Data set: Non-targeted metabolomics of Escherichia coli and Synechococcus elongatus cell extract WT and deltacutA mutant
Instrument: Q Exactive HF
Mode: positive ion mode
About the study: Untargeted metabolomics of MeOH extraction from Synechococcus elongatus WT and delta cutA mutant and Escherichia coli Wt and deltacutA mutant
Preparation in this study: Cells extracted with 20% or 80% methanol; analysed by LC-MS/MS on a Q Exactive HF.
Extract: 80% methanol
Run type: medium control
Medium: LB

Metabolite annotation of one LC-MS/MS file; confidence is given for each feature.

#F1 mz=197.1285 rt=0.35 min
57.0705 = 684 "C4H9+"
69.0705 = 1031 "C5H9+"
81.8730 = 477
95.0863 = 579 "C7H11+"
99.0557 = 750 "C4H7N2O+ loss of C6H10O"
109.1016 = 682 "C8H13+ loss of C2H4N2O2"
116.9663 = 793
142.9822 = 612
168.9807 = 1071
179.1180 = 3403 "C10H15N2O+ loss of H2O"
184.9930 = 646
197.1287 = 10000 "precursor"
Ion formula C10H17N2O2+; adduct and structure open. Confidence 1.00.
Ranked candidates for C10H18N2O3 [M+H-H2O]+: Dethiobiotin, CC1NC(=O)NC1CCCCCC(=O)O (0.30); other (0.70)

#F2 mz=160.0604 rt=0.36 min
55.9350 = 675
56.0502 = 2019 "C3H6N+"
57.0342 = 4758 "C3H5O+"
58.0294 = 3965 "C2H4NO+"
58.0658 = 1025 "C3H8N+"
68.0500 = 1721 "C4H6N+ loss of C2H4O4"
69.0340 = 1644 "C4H5O+ loss of C2H5NO3"
72.9376 = 2333
79.9733 = 543
84.0448 = 3198 "C4H6NO+ loss of C2H4O3"
86.0604 = 2756 "C4H8NO+ loss of C2H2O3"
87.0448 = 825 "C4H7O2+ loss of C2H3NO2"
90.9480 = 1754
96.0449 = 3193 "C5H6NO+ loss of CH2O2 + H2O"
102.9485 = 561
113.9637 = 623
114.0553 = 2793 "C5H8NO2+ loss of CH2O2"
115.0392 = 967 "C5H7O3+ loss of CH3NO"
118.0659 = 1098
132.0446 = 1046
132.0656 = 8672 "C5H10NO3+ loss of CO"
151.9763 = 815
160.0608 = 10000 "precursor"
Ion formula C6H10NO4+; adduct and structure open. Confidence 0.99.
Ranked candidates for C6H11NO5 [M+H-H2O]+: 3-amino-4,5-dihydroxy-6-(hydroxymethyl)oxan-2-one, NC1C(=O)OC(CO)C(O)C1O (0.08); 2-amino-2-[(3R,4S)-3,4-dihydroxyoxolan-2-yl]acetic acid, NC(C(=O)O)C1OCC(O)C1O (0.03); other (0.89)

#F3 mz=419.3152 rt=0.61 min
57.0705 = 4617 "C4H9+"
71.0862 = 10000 "C5H11+"
74.0969 = 1555
85.1017 = 3513 "C6H13+"
149.0232 = 9238 "C8H5O3+"
204.0679 = 560
303.3260 = 1337
Formula C26H42O4 ([M+H]+), rings plus double bonds: 6. No structure assigned.

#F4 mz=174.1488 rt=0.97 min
55.0549 = 242 "C4H7+"
56.0500 = 197 "C3H6N+"
57.0341 = 134
58.0658 = 218 "C3H8N+"
59.0498 = 1185 "C3H7O+"
69.0706 = 216 "C5H9+"
70.0657 = 239 "C4H8N+"
81.0704 = 338 "C6H9+ loss of C3H11NO2"
83.0856 = 83
86.0604 = 159 "C4H8NO+ loss of C5H12O"
96.0814 = 236 "C6H10N+ loss of C3H10O2"
98.0968 = 3784 "C6H12N+ loss of C3H8O2"
112.1124 = 104
114.0915 = 335 "C6H12NO+ loss of C3H8O"
116.1073 = 1237 "C6H14NO+ loss of C3H6O"
118.0651 = 111
132.0655 = 173
132.0806 = 292
138.1274 = 244 "C9H16N+ loss of 2 H2O"
146.0805 = 125
156.1383 = 2028 "C9H18NO+ loss of H2O"
159.1045 = 108
174.1488 = 10000 "precursor"
Ion formula C9H20NO2+; adduct and structure open. Confidence 1.00.
Ranked candidates: Triisopropanolamine, CC(O)CN(CC(C)O)CC(C)O as [M+H-H2O]+ (0.30); 1-(2,6-dimethylmorpholin-4-yl)propan-2-ol, CC(O)CN1CC(C)OC(C)C1 as [M+H]+ (0.14); other (0.56)

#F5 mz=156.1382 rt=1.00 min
55.0548 = 598 "C4H7+"
56.0502 = 380 "C3H6N+"
58.0657 = 398 "C3H8N+ loss of C6H10O"
59.0497 = 850 "C3H7O+ loss of C6H11N"
69.0705 = 492 "C5H9+ loss of C4H9NO"
70.0656 = 408 "C4H8N+ loss of C5H10O"
72.0813 = 274 "C4H10N+ loss of C5H8O"
81.0701 = 586 "C6H9+ loss of C3H9NO"
86.0600 = 275 "C4H8NO+ loss of C5H10"
96.0810 = 525 "C6H10N+ loss of C3H8O"
96.9980 = 249
98.0968 = 2057 "C6H12N+ loss of C3H6O"
100.1122 = 876 "C6H14N+ loss of C3H4O"
104.0142 = 284
108.0800 = 277
110.0720 = 474
114.0914 = 1172 "C6H12NO+ loss of C3H6"
128.0708 = 294
138.1277 = 786 "C9H16N+ loss of H2O"
156.1382 = 10000 "precursor"
Ion formula C9H18NO+; adduct and structure open. May be an in-source fragment. Confidence 0.99. Possibly an in-source product of F4.
